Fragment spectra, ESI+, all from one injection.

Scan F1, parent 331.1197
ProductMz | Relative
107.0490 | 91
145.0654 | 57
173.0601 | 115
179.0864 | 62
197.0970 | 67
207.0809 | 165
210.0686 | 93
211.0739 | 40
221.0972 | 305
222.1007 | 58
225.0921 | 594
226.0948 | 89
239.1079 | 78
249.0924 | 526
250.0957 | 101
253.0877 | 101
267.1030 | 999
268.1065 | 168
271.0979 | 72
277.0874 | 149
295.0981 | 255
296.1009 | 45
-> Ion C18H19O6+, likely [M+H]+ of C18H18O6; structure open. Retention time: 222 s.
Peak formulas, by exact mass: 107.0490 C7H7O+; 145.0654 C10H9O+; 173.0601 C11H9O2+; 179.0864 C14H11+; 197.0970 C14H13O+; 207.0809 C15H11O+; 221.0972 C16H13O+; 225.0921 C15H13O2+; 239.1079 C16H15O2+; 249.0924 C17H13O2+; 253.0877 C16H13O3+; 267.1030 C17H15O3+; 271.0979 C16H15O4+; 277.0874 C18H13O3+; 295.0981 C18H15O4+

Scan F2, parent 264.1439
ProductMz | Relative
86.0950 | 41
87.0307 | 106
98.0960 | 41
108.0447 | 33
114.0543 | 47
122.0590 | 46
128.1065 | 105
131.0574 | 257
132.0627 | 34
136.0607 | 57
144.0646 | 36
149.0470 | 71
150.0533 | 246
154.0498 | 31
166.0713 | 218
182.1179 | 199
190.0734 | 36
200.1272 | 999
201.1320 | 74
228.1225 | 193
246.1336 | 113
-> Ion C11H22NO6+, likely [M+H]+ of C11H21NO6; structure open. Retention time: 24 s.
Peak formulas, by exact mass: 86.0950 C5H12N+; 98.0960 C6H12N+; 114.0543 C5H8NO2+; 122.0590 C7H8NO+; 128.1065 C7H14NO+; 136.0607 C4H10NO4+; 150.0533 C8H8NO2+; 166.0713 C5H12NO5+; 182.1179 C10H16NO2+; 200.1272 C10H18NO3+; 228.1225 C11H18NO4+; 246.1336 C11H20NO5+
Candidates for C11H21NO6 [M+H]+, with the chance of each: CC(C)CC(NCC(=O)C(O)C(O)CO)C(=O)O, p=12%; CC(C)CC(NCC1(O)OCC(O)C1O)C(=O)O (in silico), p=11%; other, p=77%

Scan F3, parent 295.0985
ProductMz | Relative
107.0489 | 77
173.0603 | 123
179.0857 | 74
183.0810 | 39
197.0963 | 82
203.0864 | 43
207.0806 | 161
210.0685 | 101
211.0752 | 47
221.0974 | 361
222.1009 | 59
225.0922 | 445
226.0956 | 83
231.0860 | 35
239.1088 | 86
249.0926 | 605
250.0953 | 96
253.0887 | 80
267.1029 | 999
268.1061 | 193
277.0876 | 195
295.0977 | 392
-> Ion formula C18H15O4+; adduct and structure open. Retention time: 221 s.
Peak formulas, by exact mass: 107.0489 C7H7O+; 173.0603 C11H9O2+; 179.0857 C14H11+; 197.0963 C14H13O+; 203.0864 C16H11+; 207.0806 C15H11O+; 211.0752 C14H11O2+; 221.0974 C16H13O+; 225.0922 C15H13O2+; 239.1088 C16H15O2+; 249.0926 C17H13O2+; 267.1029 C17H15O3+; 277.0876 C18H13O3+; 295.0977 precursor

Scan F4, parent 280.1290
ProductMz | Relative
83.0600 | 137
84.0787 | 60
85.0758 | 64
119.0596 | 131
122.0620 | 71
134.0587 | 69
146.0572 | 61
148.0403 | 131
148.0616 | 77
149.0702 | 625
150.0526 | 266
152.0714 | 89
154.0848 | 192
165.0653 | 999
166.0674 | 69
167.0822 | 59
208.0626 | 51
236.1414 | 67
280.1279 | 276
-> Ion formula C13H18N3O4+; adduct and structure open. Retention time: 156 s.
Peak formulas, by exact mass: 83.0600 C4H7N2+; 84.0787 C5H10N+; 85.0758 C4H9N2+; 119.0596 C7H7N2+; 134.0587 C8H8NO+; 148.0403 C8H6NO2+; 148.0616 C5H10NO4+; 149.0702 C8H9N2O+; 152.0714 C8H10NO2+; 154.0848 C8H12NO2+; 165.0653 C8H9N2O2+; 167.0822 C8H11N2O2+; 236.1414 C12H18N3O2+; 280.1279 precursor
Candidates for C13H17N3O4 [M+H]+, with the chance of each: Cc1ncc(CO)c(C=NN2CCCC2C(=O)O)c1O (in silico), p=12%; other, p=88%

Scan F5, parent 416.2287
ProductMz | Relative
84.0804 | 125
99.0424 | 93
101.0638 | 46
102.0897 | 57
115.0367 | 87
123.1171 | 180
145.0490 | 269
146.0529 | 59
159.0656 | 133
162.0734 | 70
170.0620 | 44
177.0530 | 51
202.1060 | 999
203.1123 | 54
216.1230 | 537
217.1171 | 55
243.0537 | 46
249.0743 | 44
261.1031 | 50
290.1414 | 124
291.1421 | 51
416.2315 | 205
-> Ion C20H34NO8+, likely [M+H]+ of C20H33NO8; structure open. Retention time: 182 s.
Peak formulas, by exact mass: 84.0804 C5H10N+; 99.0424 C5H7O2+; 102.0897 C5H12NO+; 123.1171 C9H15+; 145.0490 C6H9O4+; 159.0656 C7H11O4+; 177.0530 C10H9O3+; 202.1060 C9H16NO4+; 216.1230 C10H18NO4+; 416.2315 precursor

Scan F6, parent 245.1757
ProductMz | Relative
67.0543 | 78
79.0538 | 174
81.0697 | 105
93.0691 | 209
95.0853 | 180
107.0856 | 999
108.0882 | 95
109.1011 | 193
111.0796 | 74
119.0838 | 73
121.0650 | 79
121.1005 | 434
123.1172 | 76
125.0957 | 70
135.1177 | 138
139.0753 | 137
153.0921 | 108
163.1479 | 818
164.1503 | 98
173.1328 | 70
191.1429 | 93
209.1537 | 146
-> Ion C13H25O4+, likely [M+H]+ of C13H24O4; structure open. Class: Prenol lipids. Retention time: 204 s.
Peak formulas, by exact mass: 67.0543 C5H7+; 79.0538 C6H7+; 81.0697 C6H9+; 93.0691 C7H9+; 95.0853 C7H11+; 107.0856 C8H11+; 109.1011 C8H13+; 111.0796 C7H11O+; 119.0838 C9H11+; 121.0650 C8H9O+; 121.1005 C9H13+; 123.1172 C9H15+; 125.0957 C8H13O+; 135.1177 C10H15+; 163.1479 C12H19+; 173.1328 C13H17+; 191.1429 C13H19O+; 209.1537 C13H21O2+

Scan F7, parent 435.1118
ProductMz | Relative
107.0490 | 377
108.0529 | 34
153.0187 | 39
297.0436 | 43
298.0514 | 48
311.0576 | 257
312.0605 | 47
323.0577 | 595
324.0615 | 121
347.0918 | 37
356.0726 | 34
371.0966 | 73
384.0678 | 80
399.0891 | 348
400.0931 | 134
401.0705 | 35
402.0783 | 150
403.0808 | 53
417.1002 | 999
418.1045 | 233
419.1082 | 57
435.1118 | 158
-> Ion C24H19O8+, likely [M+H]+ of C24H18O8; structure open. Retention time: 243 s.
Peak formulas, by exact mass: 107.0490 C7H7O+; 311.0576 C17H11O6+; 323.0577 C18H11O6+; 399.0891 C24H15O6+; 417.1002 C24H17O7+

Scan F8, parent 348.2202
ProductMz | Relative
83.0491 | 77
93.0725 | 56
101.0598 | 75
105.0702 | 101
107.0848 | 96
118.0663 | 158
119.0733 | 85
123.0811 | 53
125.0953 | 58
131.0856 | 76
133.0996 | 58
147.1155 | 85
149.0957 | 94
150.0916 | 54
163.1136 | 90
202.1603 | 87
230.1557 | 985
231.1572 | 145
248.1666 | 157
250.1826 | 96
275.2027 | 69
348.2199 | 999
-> Ion formula C20H30NO4+; adduct and structure open. Retention time: 230 s.
Peak formulas, by exact mass: 83.0491 C5H7O+; 101.0598 C5H9O2+; 105.0702 C8H9+; 107.0848 C8H11+; 118.0663 C8H8N+; 123.0811 C8H11O+; 125.0953 C8H13O+; 131.0856 C10H11+; 133.0996 C10H13+; 147.1155 C11H15+; 149.0957 C10H13O+; 150.0916 C9H12NO+; 202.1603 C14H20N+; 230.1557 C15H20NO+; 248.1666 C15H22NO2+; 275.2027 C18H27O2+; 348.2199 precursor

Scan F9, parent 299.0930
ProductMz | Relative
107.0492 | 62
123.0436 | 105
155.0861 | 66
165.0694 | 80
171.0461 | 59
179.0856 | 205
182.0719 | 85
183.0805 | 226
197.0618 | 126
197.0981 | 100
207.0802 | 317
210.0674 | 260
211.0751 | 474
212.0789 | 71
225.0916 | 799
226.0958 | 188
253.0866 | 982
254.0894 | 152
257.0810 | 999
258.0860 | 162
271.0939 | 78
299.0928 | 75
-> Ion formula C17H15O5+; adduct and structure open. Retention time: 212 s.
Peak formulas, by exact mass: 107.0492 C7H7O+; 123.0436 C7H7O2+; 155.0861 C12H11+; 165.0694 C13H9+; 179.0856 C14H11+; 183.0805 C13H11O+; 207.0802 C15H11O+; 211.0751 C14H11O2+; 225.0916 C15H13O2+; 253.0866 C16H13O3+; 257.0810 C15H13O4+; 271.0939 C16H15O4+; 299.0928 precursor

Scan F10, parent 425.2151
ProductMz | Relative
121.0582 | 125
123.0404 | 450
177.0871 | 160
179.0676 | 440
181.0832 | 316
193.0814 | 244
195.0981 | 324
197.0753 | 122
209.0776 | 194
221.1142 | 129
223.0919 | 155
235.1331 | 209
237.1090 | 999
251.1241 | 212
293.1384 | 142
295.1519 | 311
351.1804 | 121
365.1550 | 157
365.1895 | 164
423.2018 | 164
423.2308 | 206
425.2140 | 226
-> Ion C20H34NaO8+, likely [M+Na]+ of C20H34O8; structure open. Retention time: 713 s.
Peak formulas, by exact mass: 123.0404 C5H8NaO2+; 177.0871 C9H14NaO2+; 179.0676 C8H12NaO3+; 181.0832 C8H14NaO3+; 193.0814 C9H14NaO3+; 195.0981 C9H16NaO3+; 209.0776 C9H14NaO4+; 223.0919 C10H16NaO4+; 235.1331 C14H19O3+; 251.1241 C12H20NaO4+; 293.1384 C14H22NaO5+; 365.1550 C17H26NaO7+; 365.1895 C18H30NaO6+; 425.2140 precursor

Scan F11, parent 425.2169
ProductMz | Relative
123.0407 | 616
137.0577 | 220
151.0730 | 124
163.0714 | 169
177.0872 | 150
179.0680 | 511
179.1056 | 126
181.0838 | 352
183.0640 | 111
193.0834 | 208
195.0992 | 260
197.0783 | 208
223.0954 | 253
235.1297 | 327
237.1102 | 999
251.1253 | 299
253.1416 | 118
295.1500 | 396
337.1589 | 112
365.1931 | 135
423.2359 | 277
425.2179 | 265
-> Ion C20H34NaO8+, likely [M+Na]+ of C20H34O8; structure open. Retention time: 682 s.
Peak formulas, by exact mass: 123.0407 C5H8NaO2+; 151.0730 C7H12NaO2+; 163.0714 C8H12NaO2+; 177.0872 C9H14NaO2+; 337.1589 C16H26NaO6+; 365.1931 C18H30NaO6+; 425.2179 precursor

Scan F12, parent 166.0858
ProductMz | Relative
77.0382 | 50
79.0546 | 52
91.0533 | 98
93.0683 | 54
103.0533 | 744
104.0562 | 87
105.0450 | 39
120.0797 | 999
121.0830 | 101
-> Phenylalanine, NC(Cc1ccccc1)C(=O)O; C9H11NO2, [M+H]+. No standard was run. Class: Carboxylic acids and derivatives. Retention time: 29 s.
Peak formulas, by exact mass: 77.0382 C6H5+ phenyl; 79.0546 C6H7+ (piece *c1ccccc1); 91.0533 C7H7+ benzyl/tropylium; 93.0683 C7H9+ (piece *Cc1ccccc1); 103.0533 C8H7+; 120.0797 C8H10N+ phenylalanine immonium
Candidates for C9H11NO2 [M+H]+, with the chance of each: Phenylalanine, NC(Cc1ccccc1)C(=O)O, p=94%; other, p=6%

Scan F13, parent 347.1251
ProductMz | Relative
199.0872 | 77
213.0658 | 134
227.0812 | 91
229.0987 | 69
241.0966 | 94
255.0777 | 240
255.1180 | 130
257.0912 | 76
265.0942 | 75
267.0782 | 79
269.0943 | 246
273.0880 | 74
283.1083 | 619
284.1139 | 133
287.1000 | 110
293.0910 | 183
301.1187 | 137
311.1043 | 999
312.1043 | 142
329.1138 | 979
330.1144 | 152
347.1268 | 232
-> Ion C17H19N2O6+, likely [M+H]+ of C17H18N2O6; structure open. Retention time: 206 s.
Peak formulas, by exact mass: 199.0872 C12H11N2O+; 213.0658 C12H9N2O2+; 227.0812 C13H11N2O2+; 229.0987 C13H13N2O2+; 241.0966 C14H13N2O2+; 255.0777 C14H11N2O3+; 257.0912 C14H13N2O3+; 267.0782 C15H11N2O3+; 269.0943 C15H13N2O3+; 273.0880 C14H13N2O4+; 283.1083 C16H15N2O3+; 287.1000 C15H15N2O4+; 293.0910 C17H13N2O3+; 301.1187 C16H17N2O4+; 311.1043 C17H15N2O4+; 329.1138 C17H17N2O5+; 347.1268 precursor

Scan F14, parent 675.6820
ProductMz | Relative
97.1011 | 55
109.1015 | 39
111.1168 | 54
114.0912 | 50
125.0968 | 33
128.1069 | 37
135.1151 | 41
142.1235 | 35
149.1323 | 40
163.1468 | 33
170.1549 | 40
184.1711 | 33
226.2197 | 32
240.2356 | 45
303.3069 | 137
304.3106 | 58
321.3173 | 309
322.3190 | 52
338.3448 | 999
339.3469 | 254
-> Ion formula C44H87N2O2+; adduct and structure open. Retention time: 548 s.
Peak formulas, by exact mass: 97.1011 C7H13+; 111.1168 C8H15+; 114.0912 C6H12NO+; 135.1151 C10H15+; 149.1323 C11H17+; 170.1549 C10H20NO+; 303.3069 C22H39+; 321.3173 C22H41O+; 338.3448 C22H44NO+

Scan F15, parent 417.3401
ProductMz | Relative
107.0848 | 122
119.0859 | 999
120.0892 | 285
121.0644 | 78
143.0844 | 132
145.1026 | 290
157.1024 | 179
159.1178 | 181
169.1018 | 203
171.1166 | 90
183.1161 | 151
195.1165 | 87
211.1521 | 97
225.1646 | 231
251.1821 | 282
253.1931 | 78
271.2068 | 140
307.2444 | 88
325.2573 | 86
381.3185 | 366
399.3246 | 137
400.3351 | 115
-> Ion formula C27H45O3+; adduct and structure open. Retention time: 355 s.
Peak formulas, by exact mass: 107.0848 C8H11+; 119.0859 C9H11+; 121.0644 C8H9O+; 143.0844 C11H11+; 145.1026 C11H13+; 157.1024 C12H13+; 159.1178 C12H15+; 169.1018 C13H13+; 171.1166 C13H15+; 183.1161 C14H15+; 195.1165 C15H15+; 225.1646 C17H21+; 271.2068 C19H27O+; 381.3185 C27H41O+; 399.3246 C27H43O2+
Candidates for C27H44O3 [M+H]+, with the chance of each: Calcitriol, C=C1C(=CC=C2CCCC3(C)C2CCC3C(C)CCCC(C)(C)O)CC(O)CC1O, p=26%; Secalciferol, C=C1CCC(O)CC1=CC=C1CCCC2(C)C1CCC2C(C)CCC(O)C(C)(C)O, p=14%; 23,25-dihydroxycalciol, C=C1CCC(O)CC1=CC=C1CCCC2(C)C1CCC2C(C)CC(O)CC(C)(C)O, p=13%; 22,25-dihydroxyvitamin D3, C=C1CCC(O)CC1=CC=C1CCCC2(C)C1CCC2C(C)C(O)CCC(C)(C)O, p=6%; other, p=41%

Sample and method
Species: Ceratotherium simum simum
Instrument: maXis
Preparation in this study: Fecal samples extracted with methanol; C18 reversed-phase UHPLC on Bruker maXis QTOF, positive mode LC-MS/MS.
Run details: extract: methanol; material: feces; method: C18 UHPLC, Bruker maXis QTOF, positive mode
Title: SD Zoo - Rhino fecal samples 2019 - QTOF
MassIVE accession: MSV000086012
